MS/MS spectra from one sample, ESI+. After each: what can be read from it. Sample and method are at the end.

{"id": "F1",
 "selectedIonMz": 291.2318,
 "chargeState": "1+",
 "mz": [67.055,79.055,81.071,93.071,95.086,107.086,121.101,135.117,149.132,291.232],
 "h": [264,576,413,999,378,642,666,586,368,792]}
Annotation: The ion is C19H31O2+. RT = 5.0 min.
Annotated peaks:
291.232: C19H31O2+ precursor
149.132: C11H17+
135.117: C10H15+
121.101: C9H13+
107.086: C8H11+
95.086: C7H11+
93.071: C7H9+
81.071: C6H9+
79.055: C6H7+
67.055: C5H7+

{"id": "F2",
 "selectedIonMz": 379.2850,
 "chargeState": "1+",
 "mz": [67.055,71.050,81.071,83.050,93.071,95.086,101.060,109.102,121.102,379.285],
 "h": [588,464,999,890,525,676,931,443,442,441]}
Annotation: The ion is C23H39O4+. RT = 5.1 min.
Annotated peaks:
379.285: C23H39O4+ precursor
121.102: C9H13+
109.102: C8H13+
101.060: C5H9O2+
95.086: C7H11+
93.071: C7H9+
83.050: C5H7O+
81.071: C6H9+
71.050: C4H7O+
67.055: C5H7+

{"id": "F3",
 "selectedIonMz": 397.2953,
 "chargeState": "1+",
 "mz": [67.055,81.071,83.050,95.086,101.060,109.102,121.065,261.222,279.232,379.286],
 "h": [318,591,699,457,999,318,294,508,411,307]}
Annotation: The ion is C23H41O5+. RT = 5.1 min.
Annotated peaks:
379.286: C23H39O4+ (H2O lost)
279.232: C18H31O2+
261.222: C18H29O+
121.065: C8H9O+
109.102: C8H13+
101.060: C5H9O2+
95.086: C7H11+
83.050: C5H7O+
81.071: C6H9+
67.055: C5H7+

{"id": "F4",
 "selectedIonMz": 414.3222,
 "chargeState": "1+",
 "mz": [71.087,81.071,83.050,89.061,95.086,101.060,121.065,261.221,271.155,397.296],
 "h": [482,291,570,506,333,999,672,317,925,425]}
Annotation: The ion is C23H44NO5+. RT = 5.1 min.
Annotated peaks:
397.296: C23H41O5+ (NH3 lost)
271.155: C14H23O5+
121.065: C8H9O+
101.060: C5H9O2+
95.086: C7H11+
83.050: C5H7O+
81.071: C6H9+
71.087: C5H11+

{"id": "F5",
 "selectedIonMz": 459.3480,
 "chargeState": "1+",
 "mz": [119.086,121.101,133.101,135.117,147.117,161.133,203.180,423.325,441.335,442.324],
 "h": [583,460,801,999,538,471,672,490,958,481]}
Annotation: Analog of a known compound (CC(=O)OC(C)(C)C1CCC(C)(C2CCC3(C)C2CCC2C4(C)CCC(=O)C(C)(C)C4CCC23C)O1); mass difference -42.0470, -C3H6. Formula C29H46O4, [M+H]+. Treat the relationship as a lead only. RT = 5.1 min.
Annotated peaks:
441.335: C29H45O3+ (H2O lost)
203.180: C15H23+
161.133: C12H17+
147.117: C11H15+
135.117: C10H15+
133.101: C10H13+
121.101: C9H13+
119.086: C9H11+

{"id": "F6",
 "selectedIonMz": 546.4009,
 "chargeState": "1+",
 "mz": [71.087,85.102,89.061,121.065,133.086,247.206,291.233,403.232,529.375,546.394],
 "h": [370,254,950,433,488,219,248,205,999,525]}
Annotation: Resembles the [M+NH4]+ spectrum of Nonoxynol-9 (CCCCCCCCCc1ccc(OCCOCCOCCOCCOCCOCCOCCOCCOCCO)cc1, m/z 634.4525); the precursor differs by -C4H8O2. Likely C29H52O8, observed as [M+NH4]+. The formula is firmer than the structure. RT = 5.2 min.
Annotated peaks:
529.375: C29H53O8+ (NH3 lost)
403.232: C20H35O8+
291.233: C19H31O2+
247.206: C17H27O+
121.065: C8H9O+
85.102: C6H13+
71.087: C5H11+

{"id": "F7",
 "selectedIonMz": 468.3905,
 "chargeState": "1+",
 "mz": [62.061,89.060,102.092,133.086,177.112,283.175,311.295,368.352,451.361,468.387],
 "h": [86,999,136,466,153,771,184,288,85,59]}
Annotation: The ion is C24H54NO7+. Class: Organooxygen compounds. RT = 5.3 min.
Annotated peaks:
468.387: C24H54NO7+ precursor
451.361: C24H51O7+ (NH3 lost)
368.352: C23H46NO2+
283.175: C12H27O7+

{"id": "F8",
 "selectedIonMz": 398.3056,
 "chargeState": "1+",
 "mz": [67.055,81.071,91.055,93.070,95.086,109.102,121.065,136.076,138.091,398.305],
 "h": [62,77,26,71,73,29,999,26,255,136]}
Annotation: The ion is C26H40NO2+. Class: Phenols. RT = 5.3 min.
Annotated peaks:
398.305: C26H40NO2+ precursor
138.091: C8H12NO+
121.065: C8H9O+
95.086: C7H11+
93.070: C7H9+
81.071: C6H9+
67.055: C5H7+

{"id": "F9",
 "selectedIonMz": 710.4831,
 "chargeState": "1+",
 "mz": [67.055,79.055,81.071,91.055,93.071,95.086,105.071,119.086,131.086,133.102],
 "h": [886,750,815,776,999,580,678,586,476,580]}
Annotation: Level 3: related to the [M+NH4]+ ion of Momordicoside L, CC(CC=CC(C)(C)O)C1CCC2(C)C3C(OC4OC(CO)C(O)C(O)C4O)C=C4C(CCC(O)C4(C)C)C3(C=O)CCC12C, with +C3H6O (+58.0419 Da). That gives C39H64O10 ([M+NH4]+). The scaffold is a hypothesis. RT = 5.4 min.
Annotated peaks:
133.102: C10H13+
131.086: C10H11+
119.086: C9H11+
105.071: C8H9+
95.086: C7H11+
93.071: C7H9+
91.055: C7H7+
81.071: C6H9+
79.055: C6H7+
67.055: C5H7+

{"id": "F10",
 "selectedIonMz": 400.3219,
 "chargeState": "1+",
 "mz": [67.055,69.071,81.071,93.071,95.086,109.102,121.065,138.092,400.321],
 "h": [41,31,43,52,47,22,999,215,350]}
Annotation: C26H41NO2, seen as [M+H]+: FA 18:2 amide of tyramine. Could also be *NCc1cccc(OC)c1 with * = one 18:2 acyl chain. RT = 5.7 min.
Annotated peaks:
400.321: C26H42NO2+ precursor
138.092: C8H12NO+
121.065: C8H9O+
109.102: C8H13+
95.086: C7H11+
93.071: C7H9+
81.071: C6H9+

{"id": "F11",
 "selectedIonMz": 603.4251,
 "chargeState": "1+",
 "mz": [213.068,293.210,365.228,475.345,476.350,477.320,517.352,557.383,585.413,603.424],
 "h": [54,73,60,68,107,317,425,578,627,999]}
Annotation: C34H60NaO7+; most likely C34H60O7 as [M+Na]+. No structure assigned. RT = 5.8 min.
Annotated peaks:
603.424: C34H60NaO7+ precursor
585.413: C34H58NaO6+ (H2O lost)
557.383: C32H54NaO6+ (C2H6O lost)
475.345: C29H47O5+

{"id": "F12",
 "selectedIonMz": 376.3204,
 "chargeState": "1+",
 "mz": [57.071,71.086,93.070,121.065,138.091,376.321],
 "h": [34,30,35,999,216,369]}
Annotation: Level 2: C24H41NO2 | [M+H]+ | CCCCCCCCCCCCCCCC(=O)NCCc1ccc(O)cc1 The isomer N-(3-Methoxybenzyl)palmitamide fits about as well. RT = 6.0 min.
Annotated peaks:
376.321: C24H42NO2+ precursor
138.091: C8H12NO+
121.065: C8H9O+
93.070: C7H9+
71.086: C5H11+
57.071: C4H9+

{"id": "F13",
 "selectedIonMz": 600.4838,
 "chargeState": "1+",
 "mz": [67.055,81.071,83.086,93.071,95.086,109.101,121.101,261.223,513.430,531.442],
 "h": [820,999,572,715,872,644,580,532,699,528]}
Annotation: The ion is C34H66NO7+. RT = 6.0 min.
Annotated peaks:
261.223: C18H29O+
121.101: C9H13+
109.101: C8H13+
95.086: C7H11+
93.071: C7H9+
83.086: C6H11+
81.071: C6H9+
67.055: C5H7+

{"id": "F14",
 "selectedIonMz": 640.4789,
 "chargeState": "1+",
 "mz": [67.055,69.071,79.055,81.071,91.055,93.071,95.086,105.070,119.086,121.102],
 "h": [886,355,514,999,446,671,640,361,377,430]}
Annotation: C36H66NO8+; most likely C36H62O8 as [M+NH4]+. No structure assigned. RT = 6.0 min.
Annotated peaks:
121.102: C9H13+
119.086: C9H11+
105.070: C8H9+
95.086: C7H11+
93.071: C7H9+
91.055: C7H7+
81.071: C6H9+
79.055: C6H7+
69.071: C5H9+
67.055: C5H7+

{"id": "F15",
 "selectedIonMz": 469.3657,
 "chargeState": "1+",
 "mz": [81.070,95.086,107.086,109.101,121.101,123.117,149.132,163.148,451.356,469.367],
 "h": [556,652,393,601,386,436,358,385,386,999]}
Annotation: C31H49O3+; most likely C31H48O3 as [M+H]+. No structure assigned. RT = 6.2 min.
Annotated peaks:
469.367: C31H49O3+ precursor
451.356: C31H47O2+ (H2O lost)
163.148: C12H19+
149.132: C11H17+
123.117: C9H15+
121.101: C9H13+
109.101: C8H13+
107.086: C8H11+
95.086: C7H11+
81.070: C6H9+

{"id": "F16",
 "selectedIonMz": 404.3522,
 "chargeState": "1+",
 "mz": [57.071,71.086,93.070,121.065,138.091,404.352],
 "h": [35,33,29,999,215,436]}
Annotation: C26H46NO2+; most likely C26H45NO2 as [M+H]+. No structure assigned. RT = 6.5 min.
Annotated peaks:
404.352: C26H46NO2+ precursor
138.091: C8H12NO+
121.065: C8H9O+

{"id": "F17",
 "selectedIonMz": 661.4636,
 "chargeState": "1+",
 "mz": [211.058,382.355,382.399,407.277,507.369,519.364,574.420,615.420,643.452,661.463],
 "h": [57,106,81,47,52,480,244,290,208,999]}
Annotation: C37H66NaO8+; most likely C37H66O8 as [M+Na]+. No structure assigned. RT = 6.8 min.
Annotated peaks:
661.463: C37H66NaO8+ precursor
643.452: C37H64NaO7+ (H2O lost)
574.420: C33H59NaO6+•
519.364: C29H52NaO6+
211.058: C8H12NaO5+
Ranked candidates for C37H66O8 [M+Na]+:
CCCCCCCCCCCCCCCC(=O)OCC(O)COC(=O)CC=CCC1C(O)CC(O)C1C=CC(O)CCCCC (0.09)
Bullatalicin, CCCCCCCCCCC(O)C1CCC(C(O)CCC(O)C2CCC(CCCCCCCC(O)CC3=CC(C)OC3=O)O2)O1 (0.07)
CCCCCCCCCCCCCCCC(=O)OC(CO)COC(=O)CC=CCC1C(O)CC(O)C1C=CC(O)CCCCC (0.05)
not listed (0.79)

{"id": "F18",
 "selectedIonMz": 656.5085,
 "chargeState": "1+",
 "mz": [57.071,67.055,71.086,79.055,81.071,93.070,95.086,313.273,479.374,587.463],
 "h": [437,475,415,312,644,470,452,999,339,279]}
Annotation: C37H70NO8+; most likely C37H66O8 as [M+NH4]+. No structure assigned. RT = 6.8 min.
Annotated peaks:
479.374: C29H51O5+
313.273: C19H37O3+
95.086: C7H11+
93.070: C7H9+
81.071: C6H9+
79.055: C6H7+
71.086: C5H11+
67.055: C5H7+
57.071: C4H9+
Ranked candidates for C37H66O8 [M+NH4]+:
CCCCCCCCCCCCCCCC(=O)OCC(O)COC(=O)CC=CCC1C(O)CC(O)C1C=CC(O)CCCCC (0.08)
Bullatalicin, CCCCCCCCCCC(O)C1CCC(C(O)CCC(O)C2CCC(CCCCCCCC(O)CC3=CC(C)OC3=O)O2)O1 (0.04)
not listed (0.88)

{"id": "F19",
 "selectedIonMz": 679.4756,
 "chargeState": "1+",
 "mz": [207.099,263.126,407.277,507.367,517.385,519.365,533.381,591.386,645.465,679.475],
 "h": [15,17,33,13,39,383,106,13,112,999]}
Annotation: C37H68NaO9+; most likely C37H68O9 as [M+Na]+. No structure assigned. RT = 7.0 min.
Annotated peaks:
679.475: C37H68NaO9+ precursor
533.381: C30H54NaO6+
519.365: C29H52NaO6+
517.385: C30H54NaO5+
263.126: C13H20NaO4+

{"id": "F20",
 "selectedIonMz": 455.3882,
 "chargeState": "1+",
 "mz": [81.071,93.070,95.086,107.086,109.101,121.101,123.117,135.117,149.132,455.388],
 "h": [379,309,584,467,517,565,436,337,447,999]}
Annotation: The ion is C31H51O2+. RT = 7.0 min.
Annotated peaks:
455.388: C31H51O2+ precursor
149.132: C11H17+
135.117: C10H15+
123.117: C9H15+
121.101: C9H13+
109.101: C8H13+
107.086: C8H11+
95.086: C7H11+
93.070: C7H9+
81.071: C6H9+

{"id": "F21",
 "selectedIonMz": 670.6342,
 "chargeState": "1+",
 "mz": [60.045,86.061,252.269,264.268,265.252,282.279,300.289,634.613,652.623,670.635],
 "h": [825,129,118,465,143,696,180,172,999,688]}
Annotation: C41H84NO5+; most likely C41H83NO5 as [M+H]+. No structure assigned. RT = 7.1 min.
Annotated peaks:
670.635: C41H84NO5+ precursor
652.623: C41H82NO4+ (H2O lost)
634.613: C41H80NO3+ (2 H2O lost)
300.289: C18H38NO2+
282.279: C18H36NO+
265.252: C18H33O+
264.268: C18H34N+
252.269: C17H34N+
86.061: C4H8NO+
60.045: C2H6NO+

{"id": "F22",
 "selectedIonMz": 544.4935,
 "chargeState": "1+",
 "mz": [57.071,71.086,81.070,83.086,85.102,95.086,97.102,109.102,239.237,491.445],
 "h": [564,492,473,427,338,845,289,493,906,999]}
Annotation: C32H66NO5+; most likely C32H62O5 as [M+NH4]+. No structure assigned. RT = 7.3 min.
Annotated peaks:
491.445: C32H59O3+ (2 H2O + NH3 lost)
239.237: C16H31O+
109.102: C8H13+
97.102: C7H13+
95.086: C7H11+
85.102: C6H13+
83.086: C6H11+
81.070: C6H9+
71.086: C5H11+
57.071: C4H9+

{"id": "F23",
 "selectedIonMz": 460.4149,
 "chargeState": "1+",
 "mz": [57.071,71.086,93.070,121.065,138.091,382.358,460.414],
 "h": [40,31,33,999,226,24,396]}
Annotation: [M+H]+ of N-Docosanoyltyramine (C30H53NO2); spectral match. CCCCCCCCCCCCCCCCCCCCCC(=O)NCCc1ccc(O)cc1 Branching and double-bond position are not determined by this spectrum. RT = 7.3 min.
Annotated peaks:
460.414: C30H54NO2+ precursor
138.091: C8H12NO+
121.065: C8H9O+
93.070: C7H9+
71.086: C5H11+
57.071: C4H9+

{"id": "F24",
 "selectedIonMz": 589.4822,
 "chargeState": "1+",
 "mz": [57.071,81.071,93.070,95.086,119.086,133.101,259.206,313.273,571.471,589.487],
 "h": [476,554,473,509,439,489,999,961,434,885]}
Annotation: C37H65O5+; most likely C37H64O5 as [M+H]+. No structure assigned. RT = 7.4 min.
Annotated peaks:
589.487: C37H65O5+ precursor
571.471: C37H63O4+ (H2O lost)
313.273: C19H37O3+
259.206: C18H27O+
133.101: C10H13+
119.086: C9H11+
95.086: C7H11+
93.070: C7H9+
81.071: C6H9+
57.071: C4H9+

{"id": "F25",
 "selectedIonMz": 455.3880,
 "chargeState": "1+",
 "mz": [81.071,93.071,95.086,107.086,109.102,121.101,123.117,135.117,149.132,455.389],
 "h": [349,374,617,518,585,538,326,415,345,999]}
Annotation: The ion is C31H51O2+. Class: Prenol lipids. RT = 7.4 min.
Annotated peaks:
455.389: C31H51O2+ precursor
149.132: C11H17+
135.117: C10H15+
123.117: C9H15+
121.101: C9H13+
109.102: C8H13+
107.086: C8H11+
95.086: C7H11+
93.071: C7H9+
81.071: C6H9+

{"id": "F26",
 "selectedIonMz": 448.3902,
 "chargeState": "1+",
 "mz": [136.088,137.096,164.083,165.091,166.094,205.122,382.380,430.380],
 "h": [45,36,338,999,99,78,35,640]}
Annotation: Formula only (level 4): C27H49N3O2, [M+H]+. RT = 7.4 min.
Annotated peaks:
430.380: C27H48N3O+ (H2O lost)
205.122: C13H17O2+
165.091: C10H13O2+
164.083: C8H10N3O+
136.088: C7H10N3+

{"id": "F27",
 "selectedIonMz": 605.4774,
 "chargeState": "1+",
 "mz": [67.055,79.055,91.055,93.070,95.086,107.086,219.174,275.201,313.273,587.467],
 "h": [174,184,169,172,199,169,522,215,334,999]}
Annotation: Tentative composition C37H65O6+. RT = 7.4 min.
Annotated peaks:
587.467: C37H63O5+ (H2O lost)
313.273: C19H37O3+
275.201: C18H27O2+
219.174: C15H23O+
107.086: C8H11+
95.086: C7H11+
93.070: C7H9+
91.055: C7H7+
79.055: C6H7+
67.055: C5H7+

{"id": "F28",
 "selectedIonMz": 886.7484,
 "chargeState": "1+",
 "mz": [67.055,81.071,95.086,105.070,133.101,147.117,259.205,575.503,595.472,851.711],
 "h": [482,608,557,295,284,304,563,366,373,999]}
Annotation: Tentative composition C55H100NO7+. RT = 7.5 min.
Annotated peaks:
851.711: C55H95O6+ (H2O + NH3 lost)
575.503: C37H67O4+
259.205: C18H27O+
147.117: C11H15+
133.101: C10H13+
105.070: C8H9+
95.086: C7H11+
81.071: C6H9+
67.055: C5H7+

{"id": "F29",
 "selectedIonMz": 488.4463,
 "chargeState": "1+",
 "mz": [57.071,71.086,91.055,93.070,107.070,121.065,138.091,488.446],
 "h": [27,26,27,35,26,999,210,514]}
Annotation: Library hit: N-Tetracosanoyltyramine; C32H57NO2; [M+H]+; CCCCCCCCCCCCCCCCCCCCCCCC(=O)NCCc1ccc(O)cc1. The spectrum does not place double bonds or branches. RT = 7.6 min.
Annotated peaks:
488.446: C32H58NO2+ precursor
138.091: C8H12NO+
121.065: C8H9O+
93.070: C7H9+
91.055: C7H7+
71.086: C5H11+
57.071: C4H9+

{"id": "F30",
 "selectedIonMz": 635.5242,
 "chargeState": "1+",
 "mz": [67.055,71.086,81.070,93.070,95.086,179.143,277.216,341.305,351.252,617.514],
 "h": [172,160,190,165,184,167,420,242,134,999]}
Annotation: Tentative composition C39H71O6+. RT = 7.9 min.
Annotated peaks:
617.514: C39H69O5+ (H2O lost)
351.252: C21H35O4+
341.305: C21H41O3+
277.216: C18H29O2+
179.143: C12H19O+
95.086: C7H11+
93.070: C7H9+
81.070: C6H9+
71.086: C5H11+
67.055: C5H7+

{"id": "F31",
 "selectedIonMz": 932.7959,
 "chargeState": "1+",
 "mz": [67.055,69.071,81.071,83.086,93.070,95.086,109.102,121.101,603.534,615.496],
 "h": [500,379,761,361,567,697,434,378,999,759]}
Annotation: Tentative composition C57H106NO8+. RT = 8.0 min.
Annotated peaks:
615.496: C39H67O5+
603.534: C39H71O4+
121.101: C9H13+
109.102: C8H13+
95.086: C7H11+
93.070: C7H9+
83.086: C6H11+
81.071: C6H9+
69.071: C5H9+
67.055: C5H7+

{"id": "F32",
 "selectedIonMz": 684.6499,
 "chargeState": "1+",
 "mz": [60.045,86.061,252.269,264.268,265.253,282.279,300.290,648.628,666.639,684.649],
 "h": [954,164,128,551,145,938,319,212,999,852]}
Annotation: C42H86NO5+; most likely C42H85NO5 as [M+H]+. No structure assigned. RT = 8.0 min.
Annotated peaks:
684.649: C42H86NO5+ precursor
666.639: C42H84NO4+ (H2O lost)
648.628: C42H82NO3+ (2 H2O lost)
300.290: C18H38NO2+
282.279: C18H36NO+
265.253: C18H33O+
264.268: C18H34N+
252.269: C17H34N+
86.061: C4H8NO+
60.045: C2H6NO+

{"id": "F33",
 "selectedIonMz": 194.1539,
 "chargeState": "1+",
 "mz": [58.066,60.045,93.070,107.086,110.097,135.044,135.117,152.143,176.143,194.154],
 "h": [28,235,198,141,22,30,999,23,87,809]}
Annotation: C12H20NO+; most likely C12H19NO as [M+H]+. No structure assigned. RT = 8.3 min.
Annotated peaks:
194.154: C12H20NO+ precursor
176.143: C12H18N+ (H2O lost)
135.117: C10H15+ (C2H5NO lost)
107.086: C8H11+ (C4H9NO lost)
93.070: C7H9+
60.045: C2H6NO+
Ranked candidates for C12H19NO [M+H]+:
N-(1-adamantyl)acetamide, CC(=O)NC12CC3CC(CC(C3)C1)C2 (0.06)
N-(4,7,7-trimethyl-3-bicyclo[4.1.0]hept-4-enyl)acetamide, CC(=O)NC1CC2C(C=C1C)C2(C)C (0.04)
not listed (0.90)

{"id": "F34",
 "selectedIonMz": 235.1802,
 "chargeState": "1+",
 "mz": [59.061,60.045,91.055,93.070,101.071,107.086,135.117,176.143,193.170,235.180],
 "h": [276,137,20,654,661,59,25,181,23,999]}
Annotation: The ion is C14H23N2O+. RT = 8.4 min.
Annotated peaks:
235.180: C14H23N2O+ precursor
176.143: C12H18N+ (C2H5NO lost)
107.086: C8H11+
101.071: C4H9N2O+
93.070: C7H9+
60.045: C2H6NO+
59.061: C2H7N2+

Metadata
Species: Persicaria chinensis
MS platform: Q Exactive
Study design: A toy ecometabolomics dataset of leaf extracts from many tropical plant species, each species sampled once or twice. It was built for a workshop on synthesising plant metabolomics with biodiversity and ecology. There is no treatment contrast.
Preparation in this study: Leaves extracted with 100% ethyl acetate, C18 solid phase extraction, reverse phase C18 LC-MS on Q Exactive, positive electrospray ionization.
Extract: ethyl acetate (100%)
Method: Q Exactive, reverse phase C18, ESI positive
Material: leaves
Data set: sdiv ecometabolomics toydataset
Tags: ecometabolomics
Accession: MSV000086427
